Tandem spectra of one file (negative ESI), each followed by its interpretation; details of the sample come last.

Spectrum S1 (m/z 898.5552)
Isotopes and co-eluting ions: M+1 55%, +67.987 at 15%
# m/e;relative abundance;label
838.535;0.341;C49H77NO8P- loss of C2H4O2
830.480;0.026;
552.306;0.058;C29H47NO7P-
528.307;0.024;
327.231;0.328;C22H31O2-
303.231;1.000;C20H31O2-
283.241;0.125;C21H31-
259.241;0.068;C19H31-
229.194;0.024;
224.067;0.033;
168.041;0.034;
-> Head-group and chain ions give phosphatidylcholine: PC 20:4_22:6, C50H80NO8P, [M+HCOO]-. RT = 462 s Collision energy 25.

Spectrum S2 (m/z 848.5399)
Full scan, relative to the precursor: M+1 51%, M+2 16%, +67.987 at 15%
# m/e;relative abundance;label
788.520;0.776;C45H75NO8P- loss of C2H4O2
478.290;0.152;C23H45NO7P-
460.282;0.024;
327.231;1.000;C22H31O2-
303.231;0.053;C20H31O2-
283.241;0.366;C21H31-
277.216;0.032;
253.246;0.032;
253.215;0.724;C16H29O2-
229.194;0.056;C17H25-
224.068;0.041;C7H15NO5P-
168.041;0.047;
-> Head-group and chain ions give phosphatidylcholine: PC 16:1_22:6, C46H78NO8P, [M+HCOO]-. RT = 463 s Collision energy 25.

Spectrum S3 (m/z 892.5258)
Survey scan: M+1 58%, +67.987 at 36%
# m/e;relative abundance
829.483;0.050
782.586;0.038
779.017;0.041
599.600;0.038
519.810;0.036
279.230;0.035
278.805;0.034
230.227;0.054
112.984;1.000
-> Unknown. RT = 464 s Collision energy 25.

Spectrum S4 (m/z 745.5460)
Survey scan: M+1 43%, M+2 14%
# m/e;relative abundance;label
685.525;1.000;C38H74N2O6P- loss of C2H4O2
279.230;0.022;
168.041;0.149;C4H11NO4P-
78.957;0.035;
-> SM 34:2;O2, C39H77N2O6P, [M+HCOO]-; sphingomyelin by its class-specific fragments. Only the total of carbons and double bonds is known. RT = 465 s Collision energy 25.

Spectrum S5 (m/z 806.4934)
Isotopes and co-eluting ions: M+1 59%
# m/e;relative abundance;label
806.494;0.120;C44H73NO10P- precursor
719.461;0.547;C41H68O8P- loss of C3H5NO2
463.222;0.081;C25H36O6P-
409.233;0.260;C19H38O7P-
391.223;0.708;C19H36O6P-
327.230;0.155;C22H31O2-
283.241;0.053;C21H31-
255.231;1.000;C16H31O2-
152.994;0.457;C3H6O5P-
96.968;0.023;
78.957;0.164;
-> Level 3: PS 16:0_22:6 | C44H74NO10P | [M-H]-. Double-bond positions are not determined. RT = 467 s Collision energy 25.

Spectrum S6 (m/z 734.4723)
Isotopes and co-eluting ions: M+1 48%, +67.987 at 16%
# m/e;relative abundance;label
734.474;0.333;C41H69NO8P- precursor
424.245;0.166;C26H34NO4-
327.231;1.000;C22H31O2-
303.232;0.080;
283.241;0.450;C21H31-
276.737;0.024;
269.750;0.026;
251.199;0.043;C16H27O2-
229.194;0.051;C17H25-
227.200;0.787;C14H27O2-
202.764;0.025;
196.036;0.051;C5H11NO5P-
148.859;0.023;
140.010;0.077;C2H7NO4P-
77.085;0.025;
-> Level 3: PE 14:0_22:6 | C41H70NO8P | [M-H]-. Double-bond positions are not determined. RT = 468 s Collision energy 25.

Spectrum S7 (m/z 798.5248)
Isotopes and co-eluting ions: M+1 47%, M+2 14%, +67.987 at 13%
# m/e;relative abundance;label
738.504;0.454;C41H73NO8P- loss of C2H4O2
452.276;0.089;C21H43NO7P-
303.231;1.000;C20H31O2-
279.230;0.039;
275.200;0.026;
259.242;0.056;C19H31-
227.200;0.394;C14H27O2-
224.068;0.025;
168.041;0.021;
-> Lipid: PC 14:0_20:4 (C42H76NO8P, [M+HCOO]-). RT = 470 s Collision energy 25.

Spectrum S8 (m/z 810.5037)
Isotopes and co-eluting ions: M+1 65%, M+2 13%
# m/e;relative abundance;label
810.504;0.139;C47H73NO8P- precursor
524.274;0.050;C27H43NO7P-
500.276;0.022;
327.231;0.271;C22H31O2-
303.231;1.000;C20H31O2-
283.241;0.124;C21H31-
259.241;0.071;C19H31-
196.035;0.026;
140.010;0.052;C2H7NO4P-
-> [M-H]- of PE 20:4_22:6, C47H74NO8P (rule-based lipid annotation). Chain lengths come from the fragments; sn-positions and double-bond positions are open. RT = 474 s Collision energy 25.

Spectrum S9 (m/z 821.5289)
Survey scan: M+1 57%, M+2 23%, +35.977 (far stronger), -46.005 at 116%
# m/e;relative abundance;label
821.529;0.356;C46H78O10P- precursor
329.246;0.774;C22H33O2-
329.201;0.021;
285.257;0.187;C21H33-
281.247;1.000;C18H33O2-
231.209;0.020;
152.993;0.026;
-> [M-H]- of PG 18:1_22:5, C46H79O10P (rule-based lipid annotation). RT = 476 s Collision energy 25.

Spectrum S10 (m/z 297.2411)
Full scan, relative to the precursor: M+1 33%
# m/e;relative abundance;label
297.241;1.000;C18H33O3- precursor
279.230;0.018;C18H31O2- loss of H2O
279.160;0.016;
253.251;0.015;C17H33O- loss of CO2
-> Ion formula C18H33O3-; adduct and structure open. RT = 478 s Collision energy 25.

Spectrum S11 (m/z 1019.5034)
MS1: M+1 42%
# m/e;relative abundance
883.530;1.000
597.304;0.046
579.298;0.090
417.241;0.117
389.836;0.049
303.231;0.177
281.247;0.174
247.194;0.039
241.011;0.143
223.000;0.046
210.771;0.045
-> No annotation. RT = 479 s Collision energy 25.

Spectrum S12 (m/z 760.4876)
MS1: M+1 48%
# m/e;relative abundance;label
760.488;0.360;C43H71NO8P- precursor
506.259;0.022;
450.260;0.172;C21H41NO7P-
432.249;0.043;C21H39NO6P-
327.231;1.000;C22H31O2-
283.241;0.426;C21H31-
253.215;0.785;C16H29O2-
229.195;0.060;C17H25-
196.036;0.048;C5H11NO5P-
140.010;0.077;C2H7NO4P-
-> PE 16:1_22:6, C43H72NO8P, [M-H]-; phosphatidylethanolamine by its class-specific fragments. RT = 480 s Collision energy 25.

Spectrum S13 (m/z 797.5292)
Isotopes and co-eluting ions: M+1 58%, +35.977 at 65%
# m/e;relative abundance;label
797.529;0.404;C44H78O10P- precursor
307.262;0.033;
305.246;0.998;C20H33O2-
281.247;1.000;C18H33O2-
279.231;0.036;
152.994;0.025;
-> Lipid: PG 18:1_20:3 (C44H79O10P, [M-H]-). Chain lengths come from the fragments; sn-positions and double-bond positions are open. RT = 480 s Collision energy 25.

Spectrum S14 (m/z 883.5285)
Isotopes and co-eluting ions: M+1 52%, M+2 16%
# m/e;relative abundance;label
883.529;1.000;C47H80O13P- precursor
601.275;0.022;C29H46O11P-
597.302;0.041;
579.388;0.012;
579.291;0.148;C27H48O11P-
439.222;0.016;C23H36O6P-
435.252;0.011;
417.238;0.174;C21H38O6P-
315.047;0.009;
303.231;0.349;C20H31O2-
303.200;0.008;
297.037;0.039;C9H14O9P-
281.284;0.007;
281.246;0.344;C18H33O2-
281.210;0.012;
259.241;0.025;C19H31-
259.020;0.022;C6H12O9P-
241.010;0.299;C6H10O8P-
222.999;0.070;C6H8O7P-
220.899;0.010;
220.878;0.013;
152.994;0.088;C3H6O5P-
96.968;0.010;
78.958;0.033;O3P-
-> Level 3: PI 18:1_20:4 | C47H81O13P | [M-H]-. May be an in-source fragment of S11. RT = 481 s Collision energy 25.

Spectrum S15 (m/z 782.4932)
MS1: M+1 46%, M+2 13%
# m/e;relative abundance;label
782.493;0.161;C42H73NO10P- precursor
695.461;0.620;C39H68O8P- loss of C3H5NO2
457.231;0.024;
439.222;0.103;C23H36O6P-
409.233;0.341;C19H38O7P-
391.223;0.746;C19H36O6P-
303.231;0.303;C20H31O2-
255.231;1.000;C16H31O2-
152.994;0.444;C3H6O5P-
96.968;0.023;
78.957;0.170;
-> phosphatidylserine; PS 16:0_20:4; C42H74NO10P; [M-H]-. Double-bond positions are not determined. RT = 483 s Collision energy 25.

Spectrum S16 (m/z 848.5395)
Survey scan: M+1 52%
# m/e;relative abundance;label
788.519;1.000;C45H75NO8P- loss of C2H4O2
629.078;0.022;
582.391;0.025;
480.306;0.253;C23H47NO7P-
478.288;0.031;
462.296;0.035;
369.796;0.024;
327.232;0.205;
325.215;0.602;C22H29O2-
303.233;0.033;
283.241;0.047;C21H31-
281.225;0.807;C21H29-
255.231;0.922;C16H31O2-
253.215;0.129;C16H29O2-
227.178;0.119;C17H23-
224.067;0.064;C7H15NO5P-
189.163;0.035;
168.041;0.076;
135.117;0.026;
-> [M+HCOO]- of PC 16:1_22:6, C46H78NO8P (rule-based lipid annotation). RT = 483 s Collision energy 25.

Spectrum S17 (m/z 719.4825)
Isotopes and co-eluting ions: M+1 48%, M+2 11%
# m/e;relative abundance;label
719.483;0.662;C38H72O10P- precursor
483.273;0.043;
465.258;0.024;
391.221;0.049;
281.245;0.040;
255.231;0.367;C16H31O2-
253.215;1.000;C16H29O2-
171.004;0.022;
152.994;0.089;C3H6O5P-
79.942;0.021;
-> Lipid: PG 16:0_16:1 (C38H73O10P, [M-H]-). Double-bond positions are not determined. RT = 487 s Collision energy 25.

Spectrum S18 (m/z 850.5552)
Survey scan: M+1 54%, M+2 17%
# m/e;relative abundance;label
790.534;0.416;C45H77NO8P- loss of C2H4O2
504.307;0.081;C25H47NO7P-
303.231;1.000;C20H31O2-
279.231;0.596;C18H31O2-
259.241;0.063;C19H31-
224.067;0.020;
168.041;0.030;
-> phosphatidylcholine; PC 18:2_20:4; C46H80NO8P; [M+HCOO]-. RT = 490 s Collision energy 25.

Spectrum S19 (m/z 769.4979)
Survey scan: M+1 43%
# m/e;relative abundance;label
769.497;0.637;C42H74O10P- precursor
483.270;0.073;C22H44O9P-
465.257;0.027;
391.222;0.025;
303.231;1.000;C20H31O2-
259.241;0.062;C19H31-
255.231;0.413;C16H31O2-
171.004;0.023;
152.994;0.095;C3H6O5P-
-> Lipid: PG 16:0_20:4 (C42H75O10P, [M-H]-). RT = 491 s Collision energy 25.

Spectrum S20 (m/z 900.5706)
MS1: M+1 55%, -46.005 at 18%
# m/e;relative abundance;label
891.440;0.027;
840.551;0.608;C49H79NO8P- loss of C2H4O2
691.938;0.027;
530.321;0.121;C27H49NO7P-
512.310;0.027;
497.722;0.027;
434.714;0.028;
327.231;0.897;C22H31O2-
305.246;1.000;C20H33O2-
283.241;0.329;C21H31-
229.194;0.033;
168.043;0.045;C4H11NO4P-
110.928;0.027;
-> Lipid: PC 20:3_22:6 (C50H82NO8P, [M+HCOO]-). Double-bond positions are not determined. RT = 491 s Collision energy 25.

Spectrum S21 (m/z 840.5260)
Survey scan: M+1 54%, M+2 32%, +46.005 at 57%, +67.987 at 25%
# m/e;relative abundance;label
837.768;0.030;
790.534;0.375;
627.820;0.042;
531.095;0.031;
504.304;0.087;
327.232;0.044;
303.231;1.000;C20H31O2-
303.193;0.061;
299.373;0.031;
279.231;0.397;C18H31O2-
259.241;0.071;C19H31-
168.040;0.060;
95.893;0.026;
-> [M+Cl]- of PC 38:6, C46H80NO8P. RT = 493 s Collision energy 25.

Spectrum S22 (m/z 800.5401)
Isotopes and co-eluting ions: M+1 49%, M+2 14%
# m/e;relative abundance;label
740.519;0.437;C41H75NO8P- loss of C2H4O2
478.287;0.056;
279.231;1.000;C18H31O2-
253.215;0.367;C16H29O2-
-> Fragments are those of a phosphatidylcholine. Mass fits PC 16:1_18:2, C42H78NO8P, as [M+HCOO]-. RT = 493 s Collision energy 25.

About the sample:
MS platform: Thermo Q Exactive Plus Orbitrap
Run type: pooled QC
Method: negative mode, reversed phase C18
This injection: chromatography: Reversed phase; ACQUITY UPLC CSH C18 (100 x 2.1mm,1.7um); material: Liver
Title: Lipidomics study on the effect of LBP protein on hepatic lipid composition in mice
